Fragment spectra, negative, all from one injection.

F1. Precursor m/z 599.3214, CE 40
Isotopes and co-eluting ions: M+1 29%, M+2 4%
(78.9592,48) [O3P-] (96.9699,11) [H2O4P-] (152.9963,55) [C3H6O5P-] (241.0125,32) [C6H10O8P-] (267.2327,2) (283.2648,69) [C18H35O2-] (315.0495,11) (419.2581,6) [C21H40O6P- loss of C6H12O6] (599.3219,100) [precursor]
-> LPI 18:0, C27H53O12P, [M-H]-; lysophosphatidylinositol by its class-specific fragments. RT = 10.2 min

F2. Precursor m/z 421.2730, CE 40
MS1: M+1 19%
(78.9592,91) [O3P-] (110.9854,6) [CH4O4P-] (125.0012,25) [C2H6O4P-] (152.9962,11) [C3H6O5P-] (181.0278,25) [C5H10O5P-] (208.9723,4) (208.9829,4) (239.2388,21) [C16H31O- loss of C5H11O5P] (303.8074,4) (421.2734,100) [precursor]
-> The ion is C21H42O6P-. Class: Glycerophospholipids. RT = 10.2 min

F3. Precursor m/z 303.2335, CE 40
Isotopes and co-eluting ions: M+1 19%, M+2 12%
(59.0139,8) [C2H3O2-] (83.0503,1) [C5H7O-] (177.0927,1) [C11H13O2- loss of C9H18] (205.1967,3) [C15H25- loss of C5H6O2] (231.2126,1) [C17H27- loss of C3H4O2] (259.2434,10) [C19H31- loss of CO2] (303.2336,100) [precursor]
-> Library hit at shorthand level: FA 20:4 | C20H32O2 | [M-H]-. RT = 10.2 min

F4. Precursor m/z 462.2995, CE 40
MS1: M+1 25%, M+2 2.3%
(78.9592,100) [O3P-] (122.0016,3) (140.0123,26) [C2H7NO4P-] (152.9963,3) (196.0385,25) [C5H11NO5P-] (265.2540,15) [C18H33O- loss of C5H12NO5P] (462.3000,82) [precursor]
-> Ion C23H45NO6P-, likely [M-H]- of C23H46NO6P; structure open. RT = 10.2 min

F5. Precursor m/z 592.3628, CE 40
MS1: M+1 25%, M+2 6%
(78.9592,28) [O3P-] (152.9964,9) [C3H6O5P-] (168.0436,3) (224.0697,8) [C7H15NO5P-] (307.2649,100) [C20H35O2-] (532.3416,51) [C27H51NO7P- loss of C2H4O2]
-> LPC 20:2, C28H54NO7P, [M+HCOO]-; lysophosphatidylcholine by its class-specific fragments. RT = 10.2 min

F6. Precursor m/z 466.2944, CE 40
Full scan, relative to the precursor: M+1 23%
(78.9592,100) [O3P-] (80.9634,5) (140.0123,6) [C2H7NO4P-] (168.0437,11) [C4H11NO4P-] (196.0384,10) [C5H11NO5P-] (269.2490,93) [C17H33O2- loss of C5H12NO5P] (283.2647,18) (284.2682,69) (377.2474,8) [C19H38O5P- loss of C3H7NO2] (466.2975,25) [precursor]
-> lysophosphatidylethanolamine; LPE 17:0; C22H46NO7P; [M-H]-. Branching and the place of the chain on the backbone are not determined. RT = 10.3 min

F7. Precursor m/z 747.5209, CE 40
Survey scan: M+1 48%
(78.9592,17) [O3P-] (152.9963,14) [C3H6O5P-] (171.0069,3) (255.2335,39) [C16H31O2-] (281.2491,100) [C18H33O2-] (747.5221,45) [precursor]
-> Head-group and chain ions give phosphatidylglycerol (or its isomer BMP): PG 16:0_18:1, C40H77O10P, [M-H]-. RT = 10.3 min

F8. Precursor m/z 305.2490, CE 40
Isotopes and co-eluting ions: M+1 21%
(59.0139,5) [C2H3O2-] (83.0503,1) [C5H7O-] (233.2284,1) [C17H29- loss of C3H4O2] (261.2587,2) [C19H33- loss of CO2] (287.2381,1) [C20H31O- loss of H2O] (305.2493,100) [precursor]
-> The ion is C20H33O2-. RT = 10.3 min

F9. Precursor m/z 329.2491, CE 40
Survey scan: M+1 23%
(59.0139,8) [C2H3O2-] (163.0767,1) [C10H11O2- loss of C12H22] (208.9782,2) (231.2122,3) [C17H27- loss of C5H6O2] (251.2009,1) [C16H27O2- loss of C6H6] (257.2268,1) (285.2595,21) [C21H33- loss of CO2] (303.7932,1) (311.2384,1) [C22H31O- loss of H2O] (329.2495,100) [precursor]
-> Ion C22H33O2-, likely [M-H]- of C22H34O2; structure open. RT = 10.3 min

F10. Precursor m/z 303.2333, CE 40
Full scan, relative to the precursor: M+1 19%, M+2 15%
(59.0139,6) [C2H3O2-] (71.0140,1) [C3H3O2-] (83.0504,1) [C5H7O-] (177.0927,1) [C11H13O2- loss of C9H18] (205.1966,2) [C15H25- loss of C5H6O2] (231.2128,1) [C17H27- loss of C3H4O2] (259.2434,10) [C19H31- loss of CO2] (285.2230,1) [C20H29O- loss of H2O] (303.2336,100) [precursor]
-> [M-H]- of FA 20:4, C20H32O2; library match, given at the level the spectrum supports. RT = 10.3 min

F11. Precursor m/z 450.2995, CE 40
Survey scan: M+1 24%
(50.0346,4) (78.9592,100) [O3P-] (122.0016,4) (140.0123,33) [C2H7NO4P-] (152.9963,5) [C3H6O5P-] (196.0385,32) [C5H11NO5P-] (253.2541,32) [C17H33O- loss of C5H12NO5P] (283.2648,3) (450.2999,92) [precursor]
-> The ion is C22H45NO6P-. Class: Glycerophospholipids. RT = 10.3 min

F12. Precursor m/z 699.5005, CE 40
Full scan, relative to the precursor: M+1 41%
(78.9592,10) [O3P-] (125.0013,5) [C2H6O4P-] (255.2334,50) [C16H31O2-] (279.2335,100) [C18H31O2-] (437.2681,5) [C21H42O7P-] (699.5017,11) [precursor]
-> Ion C39H72O8P-, likely [M-H]- of C39H73O8P; structure open. RT = 10.3 min.
Ranked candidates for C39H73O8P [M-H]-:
  CCCCCC=CCC=CCCCCCCCC(=O)OCC(COP(=O)(O)OCC)OC(=O)CCCCCCCCCCCCCCC, p=0.30
  1-palmitoyl-2-linoleoyl-glycero-3-phosphoethanol, CCCCCC=CCC=CCCCCCCCC(=O)OC(COC(=O)CCCCCCCCCCCCCCC)COP(=O)(O)OCC, p=0.29
  CCCCC=CCC=CCCCCCCCC(=O)OC(COC(=O)CCCCCCCCCCCCCCCC)COP(=O)(O)OCC, p=0.06
  CCCCCC=CCC=CCCCCCCCC(=O)OC(COC(=O)C(C)CCCCCCCCCCCCC)COP(=O)(O)OCC, p=0.05
  none of these, p=0.30

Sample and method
Species: Homo sapiens
Mass spectrometer: Thermo Q Exactive HF-X Orbitrap
Material: monocytes (cultured cells)
Treatment: beta-glucan plus physiologic carbon sources
Method: reversed phase C18, negative mode
Sample metadata: sample source: Cultured cells
Dataset: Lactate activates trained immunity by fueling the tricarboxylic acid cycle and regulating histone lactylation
